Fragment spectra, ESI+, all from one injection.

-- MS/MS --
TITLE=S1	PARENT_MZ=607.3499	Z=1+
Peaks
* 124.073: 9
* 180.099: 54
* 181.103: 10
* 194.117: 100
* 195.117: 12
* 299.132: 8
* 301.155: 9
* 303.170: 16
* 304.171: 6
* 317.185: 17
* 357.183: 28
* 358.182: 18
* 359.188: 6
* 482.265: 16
Ion C34H47N4O6+, likely [M+H]+ of C34H46N4O6; structure open. Likely class: Tetrapyrroles and derivatives. It comes off at 5.6 min.
Fragment ions: 194.117: C11H16NO2+; 195.117: C15H15+; 299.132: C12H19N4O5+

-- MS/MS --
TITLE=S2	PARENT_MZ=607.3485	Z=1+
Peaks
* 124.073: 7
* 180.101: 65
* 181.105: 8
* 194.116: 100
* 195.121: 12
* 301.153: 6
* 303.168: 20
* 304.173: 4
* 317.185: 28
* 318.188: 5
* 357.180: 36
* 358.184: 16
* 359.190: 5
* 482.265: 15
Ion C34H47N4O6+, likely [M+H]+ of C34H46N4O6; structure open. Likely class: Tetrapyrroles and derivatives. It comes off at 5.6 min.
Fragment ions: 180.101: C10H14NO2+; 194.116: C11H16NO2+; 301.153: C17H21N2O3+

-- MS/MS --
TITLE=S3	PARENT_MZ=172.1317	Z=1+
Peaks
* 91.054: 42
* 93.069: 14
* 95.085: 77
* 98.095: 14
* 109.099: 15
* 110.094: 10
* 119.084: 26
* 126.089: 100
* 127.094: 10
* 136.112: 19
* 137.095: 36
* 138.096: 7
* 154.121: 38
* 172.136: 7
Ion formula C9H18NO2+; adduct and structure open. It comes off at 0.9 min.
Fragment ions: 91.054: C7H7+; 93.069: C7H9+; 95.085: C7H11+; 98.095: C6H12N+; 109.099: C8H13+; 110.094: C7H12N+; 119.084: C9H11+; 126.089: C7H12NO+; 136.112: C9H14N+; 137.095: C9H13O+; 154.121: C9H16NO+

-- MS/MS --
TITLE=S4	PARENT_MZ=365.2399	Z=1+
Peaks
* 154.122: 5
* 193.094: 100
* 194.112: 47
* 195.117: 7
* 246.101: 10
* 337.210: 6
Ion formula C18H34N2NaO4+; adduct and structure open. Another ion of the same compound would help confirm this. It comes off at 1.0 min.
Fragment ions: 154.122: C9H16NO+; 194.112: C9H17NNaO2+; 337.210: C16H30N2NaO4+

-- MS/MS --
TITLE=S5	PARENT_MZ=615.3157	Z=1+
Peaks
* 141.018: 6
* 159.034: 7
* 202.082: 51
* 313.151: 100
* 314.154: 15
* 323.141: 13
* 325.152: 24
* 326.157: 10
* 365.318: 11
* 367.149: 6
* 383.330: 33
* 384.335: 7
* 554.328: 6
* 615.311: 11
Ion C33H44N4NaO6+, likely [M+Na]+ of C33H44N4O6; structure open. Likely class: Tetrapyrroles and derivatives. It comes off at 5.3 min.
Ranked candidates for C33H44N4O6 [M+Na]+: Urobilinogen, CCC1=C(C)C(Cc2[nH]c(Cc3[nH]c(CC4NC(=O)C(C)=C4CC)c(C)c3CCC(=O)O)c(CCC(=O)O)c2C)NC1=O (0.52); CCC1=C(C)C(Cc2[nH]c(Cc3[nH]c(CC4NC(=O)C(CC)=C4C)c(C)c3CCC(=O)O)c(CCC(=O)O)c2C)NC1=O (0.11); not listed (0.37)

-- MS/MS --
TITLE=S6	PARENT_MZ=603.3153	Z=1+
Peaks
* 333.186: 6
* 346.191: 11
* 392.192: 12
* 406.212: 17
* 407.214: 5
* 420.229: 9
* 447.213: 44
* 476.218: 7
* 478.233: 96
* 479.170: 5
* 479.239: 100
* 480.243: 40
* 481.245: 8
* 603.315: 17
Ion C34H43N4O6+, likely [M+H]+ of C34H42N4O6; structure open. Likely class: Tetrapyrroles and derivatives. It comes off at 5.0 min.
Fragment ions: 346.191: C22H24N3O+; 447.213: C28H31O5+; 479.239: C29H35O6+; 603.315: C34H43N4O6+ (precursor)

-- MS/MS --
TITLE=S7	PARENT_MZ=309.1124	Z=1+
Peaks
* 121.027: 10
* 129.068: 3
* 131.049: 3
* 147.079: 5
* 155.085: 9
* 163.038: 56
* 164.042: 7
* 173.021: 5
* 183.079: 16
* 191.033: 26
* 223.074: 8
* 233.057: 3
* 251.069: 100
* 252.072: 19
Ion C19H17O4+, likely [M+H]+ of C19H16O4; structure open. It comes off at 5.3 min.
Fragment ions: 121.027: C7H5O2+; 147.079: C10H11O+; 155.085: C12H11+; 163.038: C9H7O3+; 183.079: C13H11O+; 191.033: C10H7O4+; 223.074: C15H11O2+; 251.069: C16H11O3+

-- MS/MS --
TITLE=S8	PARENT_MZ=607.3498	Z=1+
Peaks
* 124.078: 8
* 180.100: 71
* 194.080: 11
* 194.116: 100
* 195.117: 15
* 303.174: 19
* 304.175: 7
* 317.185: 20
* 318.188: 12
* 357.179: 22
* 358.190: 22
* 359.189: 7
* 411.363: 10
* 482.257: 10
Ion C34H47N4O6+, likely [M+H]+ of C34H46N4O6; structure open. Likely class: Tetrapyrroles and derivatives. It comes off at 5.5 min.
Fragment ions: 180.100: C10H14NO2+; 194.080: C10H12NO3+; 194.116: C11H16NO2+; 303.174: C22H23O+; 318.188: C15H28NO6+; 358.190: C23H24N3O+; 359.189: C15H27N4O6+; 482.257: C27H36N3O5+

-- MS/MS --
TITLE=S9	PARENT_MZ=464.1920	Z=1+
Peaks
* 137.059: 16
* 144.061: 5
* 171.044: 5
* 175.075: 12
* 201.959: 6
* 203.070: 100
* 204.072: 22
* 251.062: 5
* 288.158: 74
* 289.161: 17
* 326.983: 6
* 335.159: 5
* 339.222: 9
Ion C23H30NO9+, likely [M+H]+ of C23H29NO9; structure open. Likely class: Organooxygen compounds. It comes off at 4.0 min.
Fragment ions: 137.059: C8H9O2+; 171.044: C11H7O2+; 175.075: C11H11O2+; 203.070: C12H11O3+; 288.158: C17H22NO3+; 335.159: C22H23O3+
Ranked candidates for C23H29NO9 [M+H]+: COc1cc(C=CC=CC(=O)N2CCCCC2)ccc1OC1OC(C(=O)O)C(O)C(O)C1O (in silico) (0.21); COc1ccc(C=CC=CC(=O)N2CCCCC2)cc1OC1OC(C(=O)O)C(O)C(O)C1O (in silico) (0.03); not listed (0.76)

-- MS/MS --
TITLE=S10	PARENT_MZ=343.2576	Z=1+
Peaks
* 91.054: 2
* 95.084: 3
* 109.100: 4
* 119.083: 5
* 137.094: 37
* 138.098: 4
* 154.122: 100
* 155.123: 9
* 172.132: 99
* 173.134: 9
Ion formula C18H35N2O4+; adduct and structure open. Likely class: Carboxylic acids and derivatives. It comes off at 1.0 min.
Fragment ions: 119.083: C9H11+; 137.094: C9H13O+; 154.122: C9H16NO+; 172.132: C9H18NO2+

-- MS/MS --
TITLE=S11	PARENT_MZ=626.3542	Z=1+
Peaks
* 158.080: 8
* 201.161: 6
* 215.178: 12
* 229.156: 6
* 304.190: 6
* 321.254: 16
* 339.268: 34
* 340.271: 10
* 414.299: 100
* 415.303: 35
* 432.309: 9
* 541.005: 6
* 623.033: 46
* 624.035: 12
Ion C32H52NO11+, likely [M+H]+ of C32H51NO11; structure open. Likely class: Steroids and steroid derivatives. It comes off at 4.9 min.
Fragment ions: 158.080: C7H12NO3+; 201.161: C15H21+; 215.178: C16H23+; 229.156: C16H21O+; 304.190: C18H26NO3+; 321.254: C24H33+; 339.268: C24H35O+; 414.299: C26H40NO3+; 432.309: C26H42NO4+
Ranked candidates for C32H51NO11 [M+H]+: Glycochenodeoxycholic acid 3-glucuronide, CC(CCC(=O)NCC(=O)O)C1CCC2C3C(O)CC4CC(OC5OC(C(=O)O)C(O)C(O)C5O)CCC4(C)C3CCC12C (0.23); CC(CCC(=O)NCC(=O)O)C1CCC2C3CCC4CC(OC5OC(C(=O)O)C(O)C(O)C5O)CCC4(C)C3CC(O)C12C (in silico) (0.13); not listed (0.64)

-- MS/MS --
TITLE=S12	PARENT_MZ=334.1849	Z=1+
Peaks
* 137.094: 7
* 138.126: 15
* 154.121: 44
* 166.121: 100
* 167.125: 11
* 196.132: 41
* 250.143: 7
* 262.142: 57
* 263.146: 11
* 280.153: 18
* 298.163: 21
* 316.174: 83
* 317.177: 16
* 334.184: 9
Ion C15H28NO7+, likely [M+H]+ of C15H27NO7; structure open. It comes off at 1.0 min.
Fragment ions: 137.094: C9H13O+; 138.126: C9H16N+; 154.121: C9H16NO+; 166.121: C10H16NO+; 196.132: C11H18NO2+; 250.143: C14H20NO3+; 262.142: C15H20NO3+; 280.153: C15H22NO4+; 298.163: C15H24NO5+; 316.174: C15H26NO6+; 334.184: C15H28NO7+ (precursor)

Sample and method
Source: Homo sapiens
Acquired on: maXis
Sample metadata: material: plasma
Title: S aureus infection biomarkers
